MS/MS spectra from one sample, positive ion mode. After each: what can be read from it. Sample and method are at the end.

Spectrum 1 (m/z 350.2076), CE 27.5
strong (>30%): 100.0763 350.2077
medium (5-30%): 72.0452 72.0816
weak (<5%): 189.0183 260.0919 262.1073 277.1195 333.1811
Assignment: Likely formula C18H27N3O4 ([M+H]+, ion C18H28N3O4+). Class: Cinnamic acids and derivatives. Confidence 0.78.
Ranked candidates for C18H27N3O4 [M+H]+: CCN(CC)C(=O)Oc1ccc(C=CC(=O)NCCCCN)cc1O (in silico): 0.10 | none of these: 0.90
Peak formulas, by exact mass: 72.0452 = C3H6NO+ | 72.0816 = C4H10N+ | 100.0763 = C5H10NO+ | 262.1073 = C14H16NO4+ (C4H12N2 lost) | 350.2077 = precursor

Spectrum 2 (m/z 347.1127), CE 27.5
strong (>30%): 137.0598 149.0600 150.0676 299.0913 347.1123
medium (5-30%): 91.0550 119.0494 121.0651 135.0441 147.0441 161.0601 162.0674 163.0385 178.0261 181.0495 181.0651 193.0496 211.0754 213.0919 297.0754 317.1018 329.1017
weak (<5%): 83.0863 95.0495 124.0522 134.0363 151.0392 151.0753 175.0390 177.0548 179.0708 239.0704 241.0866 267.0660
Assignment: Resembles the [M+H-H2O]+ spectrum of methyl 4-[1,3-dihydroxy-1-(4-hydroxy-3-methoxyphenyl)propan-2-yl]oxy-3-methoxybenzoate (COC(=O)c1ccc(OC(CO)C(O)c2ccc(O)c(OC)c2)c(OC)c1, m/z 361.1282); the precursor differs by -CH2. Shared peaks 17, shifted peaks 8. That gives C18H19O7+. Treat the relationship as a lead only.
Peak formulas, by exact mass: 91.0550 = C7H7+ | 119.0494 = C8H7O+ | 121.0651 = C8H9O+ | 135.0441 = C8H7O2+ | 137.0598 = C8H9O2+ | 147.0441 = C9H7O2+ | 149.0600 = C9H9O2+ | 150.0676 = C9H10O2+• | 151.0392 = C8H7O3+ | 162.0674 = C10H10O2+• | 163.0385 = C9H7O3+ | 175.0390 = C10H7O3+ | 181.0495 = C9H9O4+ | 193.0496 = C10H9O4+ | 211.0754 = C14H11O2+ | 239.0704 = C15H11O3+ | 267.0660 = C16H11O4+ (C2H8O3 lost) | 297.0754 = C17H13O5+ (CH6O2 lost) | 299.0913 = C17H15O5+ (CH4O2 lost) | 317.1018 = C17H17O6+ (CH2O lost) | 329.1017 = C18H17O6+ (H2O lost) | 347.1123 = precursor

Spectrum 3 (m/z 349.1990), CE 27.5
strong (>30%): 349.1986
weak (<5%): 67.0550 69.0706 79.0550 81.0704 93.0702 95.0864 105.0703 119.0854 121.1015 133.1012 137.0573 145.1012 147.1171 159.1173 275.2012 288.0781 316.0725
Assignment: Likely formula C18H30O5 ([M+Na]+, ion C18H30NaO5+). Confidence 0.91.
Peak formulas, by exact mass: 67.0550 = C5H7+ | 69.0706 = C5H9+ | 79.0550 = C6H7+ | 81.0704 = C6H9+ | 93.0702 = C7H9+ | 95.0864 = C7H11+ | 105.0703 = C8H9+ | 119.0854 = C9H11+ | 121.1015 = C9H13+ | 133.1012 = C10H13+ | 137.0573 = C6H10NaO2+ | 145.1012 = C11H13+ | 147.1171 = C11H15+ | 159.1173 = C12H15+ | 275.2012 = C18H27O2+ (H3NaO3 lost) | 349.1986 = precursor

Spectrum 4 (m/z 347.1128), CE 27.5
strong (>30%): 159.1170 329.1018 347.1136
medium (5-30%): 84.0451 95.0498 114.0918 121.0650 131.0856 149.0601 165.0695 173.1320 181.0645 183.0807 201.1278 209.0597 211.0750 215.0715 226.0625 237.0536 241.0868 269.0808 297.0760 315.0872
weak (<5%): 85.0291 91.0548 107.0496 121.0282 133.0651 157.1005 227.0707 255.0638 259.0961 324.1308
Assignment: Likely formula C18H18O7 ([M+H]+, ion C18H19O7+). Confidence 0.73.
Peak formulas, by exact mass: 95.0498 = C6H7O+ | 107.0496 = C7H7O+ | 121.0282 = C7H5O2+ | 121.0650 = C8H9O+ | 131.0856 = C10H11+ | 149.0601 = C9H9O2+ | 159.1170 = C12H15+ | 165.0695 = C13H9+ | 181.0645 = C13H9O+ | 183.0807 = C13H11O+ | 201.1278 = C14H17O+ | 209.0597 = C14H9O2+ | 211.0750 = C14H11O2+ | 215.0715 = C13H11O3+ | 227.0707 = C14H11O3+ | 241.0868 = C15H13O3+ | 259.0961 = C15H15O4+ (C3H4O3 lost) | 269.0808 = C16H13O4+ (C2H6O3 lost) | 297.0760 = C17H13O5+ (CH6O2 lost) | 315.0872 = C17H15O6+ (CH4O lost) | 329.1018 = C18H17O6+ (H2O lost) | 347.1136 = precursor

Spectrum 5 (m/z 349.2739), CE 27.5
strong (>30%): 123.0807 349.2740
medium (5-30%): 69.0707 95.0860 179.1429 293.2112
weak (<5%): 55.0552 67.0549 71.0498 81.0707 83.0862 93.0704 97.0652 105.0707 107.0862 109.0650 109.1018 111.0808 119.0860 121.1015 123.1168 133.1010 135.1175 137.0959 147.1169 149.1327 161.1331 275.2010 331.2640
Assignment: Formula only (level 4): C22H36O3, [M+H]+.
Peak formulas, by exact mass: 67.0549 = C5H7+ | 69.0707 = C5H9+ | 81.0707 = C6H9+ | 83.0862 = C6H11+ | 93.0704 = C7H9+ | 95.0860 = C7H11+ | 107.0862 = C8H11+ | 109.0650 = C7H9O+ | 121.1015 = C9H13+ | 123.0807 = C8H11O+ | 133.1010 = C10H13+ | 137.0959 = C9H13O+ | 147.1169 = C11H15+ | 179.1429 = C12H19O+ | 293.2112 = C18H29O3+ (C4H8 lost) | 331.2640 = C22H35O2+ (H2O lost) | 349.2740 = precursor

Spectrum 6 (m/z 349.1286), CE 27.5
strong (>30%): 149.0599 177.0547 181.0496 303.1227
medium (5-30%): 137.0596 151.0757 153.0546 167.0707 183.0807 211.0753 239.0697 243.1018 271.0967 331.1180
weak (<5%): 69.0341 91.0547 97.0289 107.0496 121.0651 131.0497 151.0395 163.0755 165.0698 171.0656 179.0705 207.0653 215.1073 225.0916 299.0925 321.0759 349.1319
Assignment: Likely formula C18H20O7 ([M+H]+, ion C18H21O7+). Confidence 0.93.
Peak formulas, by exact mass: 131.0497 = C9H7O+ | 137.0596 = C8H9O2+ | 149.0599 = C9H9O2+ | 151.0395 = C8H7O3+ | 151.0757 = C9H11O2+ | 153.0546 = C8H9O3+ | 167.0707 = C9H11O3+ | 171.0656 = C8H11O4+ | 177.0547 = C10H9O3+ | 181.0496 = C9H9O4+ | 183.0807 = C13H11O+ | 211.0753 = C14H11O2+ | 239.0697 = C15H11O3+ | 243.1018 = C15H15O3+ | 271.0967 = C16H15O4+ (C2H6O3 lost) | 303.1227 = C17H19O5+ (CH2O2 lost) | 331.1180 = C18H19O6+ (H2O lost) | 349.1319 = precursor

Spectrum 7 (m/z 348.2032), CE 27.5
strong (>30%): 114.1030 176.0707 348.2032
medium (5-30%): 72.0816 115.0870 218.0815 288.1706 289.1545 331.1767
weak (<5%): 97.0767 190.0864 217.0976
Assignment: Likely formula C17H25N5O3 ([M+H]+, ion C17H26N5O3+). Confidence 0.91.
Peak formulas, by exact mass: 72.0816 = C4H10N+ | 97.0767 = C5H9N2+ | 114.1030 = C5H12N3+ | 115.0870 = C5H11N2O+ | 176.0707 = C10H10NO2+ | 218.0815 = C12H12NO3+ | 288.1706 = C16H22N3O2+ (CH4N2O lost) | 289.1545 = C16H21N2O3+ (CH5N3 lost) | 331.1767 = C17H23N4O3+ (NH3 lost) | 348.2032 = precursor

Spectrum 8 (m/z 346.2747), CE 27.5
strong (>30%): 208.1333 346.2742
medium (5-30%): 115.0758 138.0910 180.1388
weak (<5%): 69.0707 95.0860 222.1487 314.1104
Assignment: Composition C22H36NO2+; not identified further. Confidence 0.99.
Peak formulas, by exact mass: 95.0860 = C7H11+ | 115.0758 = C6H11O2+ | 138.0910 = C8H12NO+ | 180.1388 = C11H18NO+ | 208.1333 = C12H18NO2+ | 346.2742 = precursor

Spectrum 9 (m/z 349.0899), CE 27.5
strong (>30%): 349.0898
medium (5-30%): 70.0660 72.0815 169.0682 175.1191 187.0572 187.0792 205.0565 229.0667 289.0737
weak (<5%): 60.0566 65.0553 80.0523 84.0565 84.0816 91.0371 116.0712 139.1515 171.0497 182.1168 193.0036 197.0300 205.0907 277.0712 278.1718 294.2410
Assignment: No confident match or formula.

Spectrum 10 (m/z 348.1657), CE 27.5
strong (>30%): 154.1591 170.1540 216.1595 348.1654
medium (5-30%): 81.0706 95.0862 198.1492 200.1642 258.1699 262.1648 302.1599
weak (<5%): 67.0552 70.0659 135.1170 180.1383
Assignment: Best ion formula, uncertain: C15H26NO8+. Confidence 0.81.
Peak formulas, by exact mass: 81.0706 = C6H9+ | 95.0862 = C7H11+ | 154.1591 = C10H20N+ | 170.1540 = C10H20NO+ | 198.1492 = C11H20NO2+ | 200.1642 = C11H22NO2+ | 216.1595 = C11H22NO3+ | 258.1699 = C13H24NO4+ (C2H2O4 lost) | 262.1648 = C12H24NO5+ (C3H2O3 lost) | 302.1599 = C14H24NO6+ (CH2O2 lost) | 348.1654 = precursor

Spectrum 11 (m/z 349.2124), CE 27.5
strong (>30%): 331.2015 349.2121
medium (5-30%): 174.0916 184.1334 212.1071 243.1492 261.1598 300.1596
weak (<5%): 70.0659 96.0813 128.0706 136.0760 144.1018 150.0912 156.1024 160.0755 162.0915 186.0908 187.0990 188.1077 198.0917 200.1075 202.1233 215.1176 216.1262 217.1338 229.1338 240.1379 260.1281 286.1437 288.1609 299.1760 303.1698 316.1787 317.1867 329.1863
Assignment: Likely formula C19H28N2O4 ([M+H]+, ion C19H29N2O4+). Confidence 0.98.
Peak formulas, by exact mass: 70.0659 = C4H8N+ | 96.0813 = C6H10N+ | 128.0706 = C6H10NO2+ | 144.1018 = C7H14NO2+ | 150.0912 = C9H12NO+ | 156.1024 = C8H14NO2+ | 160.0755 = C10H10NO+ | 174.0916 = C11H12NO+ | 184.1334 = C10H18NO2+ | 186.0908 = C12H12NO+ | 188.1077 = C12H14NO+ | 200.1075 = C13H14NO+ | 202.1233 = C13H16NO+ | 215.1176 = C13H15N2O+ | 217.1338 = C13H17N2O+ | 229.1338 = C14H17N2O+ | 240.1379 = C16H18NO+ | 243.1492 = C15H19N2O+ | 260.1281 = C15H18NO3+ (C4H11NO lost) | 261.1598 = C15H21N2O2+ (C4H8O2 lost) | 286.1437 = C17H20NO3+ (C2H9NO lost) | 288.1609 = C17H22NO3+ (C2H7NO lost) | 299.1760 = C18H23N2O2+ (CH6O2 lost) | 300.1596 = C18H22NO3+ (CH7NO lost) | 317.1867 = C18H25N2O3+ (CH4O lost) | 331.2015 = C19H27N2O3+ (H2O lost) | 349.2121 = precursor

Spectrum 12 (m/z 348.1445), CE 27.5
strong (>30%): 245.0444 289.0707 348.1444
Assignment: Composition C18H22NO6+; not identified further. Confidence 0.98.
Peak formulas, by exact mass: 245.0444 = C13H9O5+ | 289.0707 = C15H13O6+ (C3H9N lost) | 348.1444 = precursor

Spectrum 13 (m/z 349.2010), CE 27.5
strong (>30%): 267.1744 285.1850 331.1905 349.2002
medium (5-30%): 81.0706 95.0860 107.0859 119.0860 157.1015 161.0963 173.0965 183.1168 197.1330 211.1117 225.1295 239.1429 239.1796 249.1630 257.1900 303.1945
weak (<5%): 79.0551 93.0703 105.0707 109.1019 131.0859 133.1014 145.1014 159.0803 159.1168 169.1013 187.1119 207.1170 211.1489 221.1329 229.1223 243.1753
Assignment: Composition C20H29O5+; not identified further. Confidence 1.00.
Peak formulas, by exact mass: 81.0706 = C6H9+ | 95.0860 = C7H11+ | 107.0859 = C8H11+ | 119.0860 = C9H11+ | 131.0859 = C10H11+ | 133.1014 = C10H13+ | 145.1014 = C11H13+ | 157.1015 = C12H13+ | 161.0963 = C11H13O+ | 173.0965 = C12H13O+ | 183.1168 = C14H15+ | 197.1330 = C15H17+ | 211.1489 = C16H19+ | 221.1329 = C17H17+ | 229.1223 = C15H17O2+ | 239.1429 = C17H19O+ | 239.1796 = C18H23+ | 257.1900 = C18H25O+ (C2H4O4 lost) | 267.1744 = C19H23O+ (CH6O4 lost) | 285.1850 = C19H25O2+ (CH2O2 + H2O lost) | 331.1905 = C20H27O4+ (H2O lost) | 349.2002 = precursor

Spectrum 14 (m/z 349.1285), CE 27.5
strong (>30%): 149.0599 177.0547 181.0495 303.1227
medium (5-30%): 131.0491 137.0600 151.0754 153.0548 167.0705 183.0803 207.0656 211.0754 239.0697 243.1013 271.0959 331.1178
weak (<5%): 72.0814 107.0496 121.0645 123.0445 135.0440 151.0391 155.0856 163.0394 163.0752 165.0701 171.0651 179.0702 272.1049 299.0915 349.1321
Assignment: Likely formula C18H20O7 ([M+H]+, ion C18H21O7+). Confidence 0.93.
Peak formulas, by exact mass: 131.0491 = C9H7O+ | 137.0600 = C8H9O2+ | 149.0599 = C9H9O2+ | 151.0391 = C8H7O3+ | 151.0754 = C9H11O2+ | 153.0548 = C8H9O3+ | 167.0705 = C9H11O3+ | 171.0651 = C8H11O4+ | 177.0547 = C10H9O3+ | 181.0495 = C9H9O4+ | 183.0803 = C13H11O+ | 207.0656 = C11H11O4+ | 211.0754 = C14H11O2+ | 239.0697 = C15H11O3+ | 243.1013 = C15H15O3+ | 303.1227 = C17H19O5+ (CH2O2 lost) | 331.1178 = C18H19O6+ (H2O lost) | 349.1321 = precursor

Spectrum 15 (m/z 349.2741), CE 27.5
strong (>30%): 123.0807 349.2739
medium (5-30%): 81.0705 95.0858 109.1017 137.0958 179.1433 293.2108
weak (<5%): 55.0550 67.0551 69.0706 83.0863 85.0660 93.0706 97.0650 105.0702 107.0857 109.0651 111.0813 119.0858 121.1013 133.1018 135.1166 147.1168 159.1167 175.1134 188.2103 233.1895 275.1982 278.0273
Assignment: Composition C22H37O3+; not identified further. Confidence 0.99.
Peak formulas, by exact mass: 67.0551 = C5H7+ | 69.0706 = C5H9+ | 81.0705 = C6H9+ | 95.0858 = C7H11+ | 107.0857 = C8H11+ | 109.0651 = C7H9O+ | 109.1017 = C8H13+ | 111.0813 = C7H11O+ | 121.1013 = C9H13+ | 123.0807 = C8H11O+ | 133.1018 = C10H13+ | 137.0958 = C9H13O+ | 147.1168 = C11H15+ | 179.1433 = C12H19O+ | 293.2108 = C18H29O3+ (C4H8 lost) | 349.2739 = precursor

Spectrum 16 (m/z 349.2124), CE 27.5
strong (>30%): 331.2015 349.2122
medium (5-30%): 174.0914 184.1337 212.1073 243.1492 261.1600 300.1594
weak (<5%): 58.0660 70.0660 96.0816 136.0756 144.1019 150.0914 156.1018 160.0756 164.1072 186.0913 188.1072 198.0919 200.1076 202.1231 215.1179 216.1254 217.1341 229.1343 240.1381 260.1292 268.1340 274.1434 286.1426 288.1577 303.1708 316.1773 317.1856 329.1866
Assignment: Likely formula C19H28N2O4 ([M+H]+, ion C19H29N2O4+). Confidence 0.98.
Peak formulas, by exact mass: 96.0816 = C6H10N+ | 144.1019 = C7H14NO2+ | 150.0914 = C9H12NO+ | 156.1018 = C8H14NO2+ | 160.0756 = C10H10NO+ | 174.0914 = C11H12NO+ | 184.1337 = C10H18NO2+ | 188.1072 = C12H14NO+ | 200.1076 = C13H14NO+ | 202.1231 = C13H16NO+ | 215.1179 = C13H15N2O+ | 229.1343 = C14H17N2O+ | 243.1492 = C15H19N2O+ | 261.1600 = C15H21N2O2+ (C4H8O2 lost) | 300.1594 = C18H22NO3+ (CH7NO lost) | 303.1708 = C17H23N2O3+ (C2H6O lost) | 331.2015 = C19H27N2O3+ (H2O lost) | 349.2122 = precursor

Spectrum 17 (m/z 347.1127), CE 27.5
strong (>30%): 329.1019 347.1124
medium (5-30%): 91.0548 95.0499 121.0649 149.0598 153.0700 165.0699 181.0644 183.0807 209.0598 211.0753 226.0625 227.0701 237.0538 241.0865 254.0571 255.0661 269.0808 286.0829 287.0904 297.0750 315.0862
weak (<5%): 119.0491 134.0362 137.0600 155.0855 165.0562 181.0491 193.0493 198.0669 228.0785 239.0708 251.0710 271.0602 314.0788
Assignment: Likely formula C18H18O7 ([M+H]+, ion C18H19O7+). Confidence 0.92.
Ranked candidates for C18H18O7 [M+H]+: COc1cc(C(=Cc2cc(OC)c(O)c(OC)c2)C(=O)O)ccc1O (in silico): 0.08 | COc1cc(C=C(C(=O)O)c2cc(OC)c(O)c(OC)c2)ccc1O (in silico): 0.07 | none of these: 0.85
Peak formulas, by exact mass: 91.0548 = C7H7+ | 95.0499 = C6H7O+ | 121.0649 = C8H9O+ | 149.0598 = C9H9O2+ | 153.0700 = C12H9+ | 165.0699 = C13H9+ | 181.0644 = C13H9O+ | 183.0807 = C13H11O+ | 209.0598 = C14H9O2+ | 211.0753 = C14H11O2+ | 227.0701 = C14H11O3+ | 239.0708 = C15H11O3+ | 241.0865 = C15H13O3+ | 255.0661 = C15H11O4+ (C3H8O3 lost) | 269.0808 = C16H13O4+ (C2H6O3 lost) | 271.0602 = C15H11O5+ (C3H8O2 lost) | 315.0862 = C17H15O6+ (CH4O lost) | 329.1019 = C18H17O6+ (H2O lost) | 347.1124 = precursor

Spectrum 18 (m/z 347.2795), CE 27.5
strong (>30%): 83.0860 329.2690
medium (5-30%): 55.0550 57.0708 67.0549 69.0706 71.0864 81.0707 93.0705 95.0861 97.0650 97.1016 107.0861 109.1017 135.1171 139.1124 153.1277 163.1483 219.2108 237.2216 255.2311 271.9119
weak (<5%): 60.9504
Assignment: Likely formula C19H38O5 ([M+H]+, ion C19H39O5+). Confidence 0.99.
Peak formulas, by exact mass: 55.0550 = C4H7+ | 57.0708 = C4H9+ | 67.0549 = C5H7+ | 69.0706 = C5H9+ | 71.0864 = C5H11+ | 81.0707 = C6H9+ | 83.0860 = C6H11+ | 93.0705 = C7H9+ | 95.0861 = C7H11+ | 97.0650 = C6H9O+ | 97.1016 = C7H13+ | 107.0861 = C8H11+ | 109.1017 = C8H13+ | 135.1171 = C10H15+ | 139.1124 = C9H15O+ | 153.1277 = C10H17O+ | 163.1483 = C12H19+ | 219.2108 = C16H27+ | 237.2216 = C16H29O+ | 329.2690 = C19H37O4+ (H2O lost)

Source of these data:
Source given for the study: Selaginella moellendorffii
Acquired on: Q Exactive
Study: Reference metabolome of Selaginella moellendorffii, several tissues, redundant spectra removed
